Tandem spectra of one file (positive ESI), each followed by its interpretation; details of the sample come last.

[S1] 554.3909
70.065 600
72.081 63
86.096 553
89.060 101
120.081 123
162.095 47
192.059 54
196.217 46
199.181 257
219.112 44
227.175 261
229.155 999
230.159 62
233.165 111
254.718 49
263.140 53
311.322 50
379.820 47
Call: Ion C28H52N5O6+, likely [M+H]+ of C28H51N5O6; structure open. Likely class: Polypeptides. Retention time: 190 s.
Assigned peaks: 263.140 C14H19N2O3+; 233.165 C14H21N2O+; 229.155 C11H21N2O3+; 227.175 C12H23N2O2+; 219.112 C12H15N2O2+; 199.181 C11H23N2O+; 120.081 C8H10N+; 86.096 C5H12N+; 72.081 C4H10N+; 70.065 C4H8N+

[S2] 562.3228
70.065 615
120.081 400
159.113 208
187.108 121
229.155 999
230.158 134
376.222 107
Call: Ion C28H44N5O7+, likely [M+H]+ of C28H43N5O7; structure open. Retention time: 191 s.
Assigned peaks: 376.222 C20H30N3O4+; 229.155 C11H21N2O3+; 187.108 C8H15N2O3+; 159.113 C7H15N2O2+; 120.081 C8H10N+; 70.065 C4H8N+

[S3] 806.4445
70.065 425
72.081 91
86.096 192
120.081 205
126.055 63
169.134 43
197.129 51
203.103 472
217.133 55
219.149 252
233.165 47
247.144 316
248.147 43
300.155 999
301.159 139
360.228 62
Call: Ion formula C42H60N7O9+; adduct and structure open. Likely class: Polypeptides. Retention time: 191 s.
Assigned peaks: 360.228 C20H30N3O3+; 300.155 C13H22N3O5+; 247.144 C14H19N2O2+; 233.165 C14H21N2O+; 219.149 C13H19N2O+; 217.133 C13H17N2O+; 203.103 C8H15N2O4+; 197.129 C10H17N2O2+; 169.134 C9H17N2O+; 126.055 C6H8NO2+; 120.081 C8H10N+; 86.096 C5H12N+; 72.081 C4H10N+; 70.065 C4H8N+

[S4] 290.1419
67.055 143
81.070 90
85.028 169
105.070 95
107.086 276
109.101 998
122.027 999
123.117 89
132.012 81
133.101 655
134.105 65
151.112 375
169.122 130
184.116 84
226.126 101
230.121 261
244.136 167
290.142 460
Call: Ion C13H24NO4S+, likely [M+H]+ of C13H23NO4S; structure open. Likely class: Carboxylic acids and derivatives. Retention time: 193 s.
Assigned peaks: 290.142 C13H24NO4S+ (precursor); 244.136 C12H22NO2S+ (loss of CH2O2); 230.121 C11H20NO2S+ (loss of C2H4O2); 226.126 C12H20NOS+ (loss of CH2O2 + H2O); 184.116 C10H18NS+; 169.122 C10H17O2+; 151.112 C10H15O+; 133.101 C10H13+; 132.012 C4H6NO2S+; 123.117 C9H15+; 122.027 C3H8NO2S+; 109.101 C8H13+; 107.086 C8H11+; 105.070 C8H9+; 85.028 C4H5O2+; 81.070 C6H9+; 67.055 C5H7+

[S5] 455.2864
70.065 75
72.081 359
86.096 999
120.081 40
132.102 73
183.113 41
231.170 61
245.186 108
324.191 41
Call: Ion formula C22H39N4O6+; adduct and structure open. Retention time: 196 s.
Assigned peaks: 324.191 C16H26N3O4+; 245.186 C12H25N2O3+; 231.170 C11H23N2O3+; 183.113 C9H15N2O2+; 132.102 C6H14NO2+; 120.081 C8H10N+; 86.096 C5H12N+; 72.081 C4H10N+; 70.065 C4H8N+

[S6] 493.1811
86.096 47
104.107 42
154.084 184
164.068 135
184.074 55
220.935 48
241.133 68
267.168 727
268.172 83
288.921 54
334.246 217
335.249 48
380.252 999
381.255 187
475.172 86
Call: Not annotated. Retention time: 198 s.

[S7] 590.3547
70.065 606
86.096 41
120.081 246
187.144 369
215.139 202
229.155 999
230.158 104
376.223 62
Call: Ion C30H48N5O7+, likely [M+H]+ of C30H47N5O7; structure open. Likely class: Polypeptides. Retention time: 200 s.
Assigned peaks: 376.223 C20H30N3O4+; 229.155 C11H21N2O3+; 215.139 C10H19N2O3+; 187.144 C9H19N2O2+; 120.081 C8H10N+; 86.096 C5H12N+; 70.065 C4H8N+

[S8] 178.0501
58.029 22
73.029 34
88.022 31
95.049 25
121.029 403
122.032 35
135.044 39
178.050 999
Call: Ion formula C9H8NO3+; adduct and structure open. Retention time: 203 s.
Assigned peaks: 178.050 C9H8NO3+ (precursor); 135.044 C8H7O2+ (loss of HNCO); 121.029 C7H5O2+ (loss of C2H3NO); 95.049 C6H7O+ (loss of C3HNO2); 73.029 C3H5O2+; 58.029 C2H4NO+

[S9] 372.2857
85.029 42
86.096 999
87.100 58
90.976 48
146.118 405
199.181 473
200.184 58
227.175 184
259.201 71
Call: Ion C19H38N3O4+, likely [M+H]+ of C19H37N3O4; structure open. Retention time: 206 s.
Assigned peaks: 259.201 C13H27N2O3+; 227.175 C12H23N2O2+; 199.181 C11H23N2O+; 146.118 C7H16NO2+; 86.096 C5H12N+; 85.029 C4H5O2+

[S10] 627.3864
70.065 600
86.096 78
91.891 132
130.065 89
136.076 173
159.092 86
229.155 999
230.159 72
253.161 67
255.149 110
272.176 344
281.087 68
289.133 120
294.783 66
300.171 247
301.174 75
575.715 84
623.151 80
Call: Ion C33H51N6O6+, likely [M+H]+ of C33H50N6O6; structure open. Likely class: Polypeptides. Retention time: 209 s.
Assigned peaks: 300.171 C17H22N3O2+; 289.133 C19H17N2O+; 272.176 C16H22N3O+; 255.149 C16H19N2O+; 253.161 C7H21N6O4+; 229.155 C11H21N2O3+; 159.092 C10H11N2+; 136.076 C8H10NO+; 130.065 C9H8N+; 86.096 C5H12N+; 70.065 C4H8N+

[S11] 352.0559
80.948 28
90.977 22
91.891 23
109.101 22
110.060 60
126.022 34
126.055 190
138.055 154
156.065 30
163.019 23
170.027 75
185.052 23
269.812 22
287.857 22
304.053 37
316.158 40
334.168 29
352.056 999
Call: Formula only (level 4): ion C15H12F2N3O3S+; adduct uncertain. Retention time: 212 s.
Assigned peaks: 352.056 C15H12F2N3O3S+ (precursor); 304.053 C14H8F2N3O3+ (loss of CH4S); 185.052 C8H7F2N2O+; 170.027 C7H8NO2S+; 126.055 C6H8NO2+; 110.060 C6H8NO+

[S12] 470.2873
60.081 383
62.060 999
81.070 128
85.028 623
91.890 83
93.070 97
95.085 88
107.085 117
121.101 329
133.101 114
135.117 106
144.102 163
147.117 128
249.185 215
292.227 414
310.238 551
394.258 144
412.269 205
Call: Ion formula C26H41NNaO5+; adduct and structure open. This ion alone may not settle the call. Retention time: 219 s.
Assigned peaks: 394.258 C22H36NO5+ (loss of C4H5Na); 310.238 C18H32NO3+; 292.227 C18H30NO2+; 249.185 C16H25O2+; 147.117 C11H15+; 144.102 C7H14NO2+; 135.117 C10H15+; 133.101 C10H13+; 121.101 C9H13+; 107.085 C8H11+; 95.085 C7H11+; 93.070 C7H9+; 85.028 C4H5O2+; 81.070 C6H9+; 62.060 C2H8NO+; 60.081 C3H10N+

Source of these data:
Species: Homo sapiens
Instrument: Q Exactive
Study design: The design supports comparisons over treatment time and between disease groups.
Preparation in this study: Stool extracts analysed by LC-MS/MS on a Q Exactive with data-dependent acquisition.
Time: week 0
Material: feces
Clinical group: Crohn's disease
Data set: Untargeted Metabolomics Samples UCSD
MassIVE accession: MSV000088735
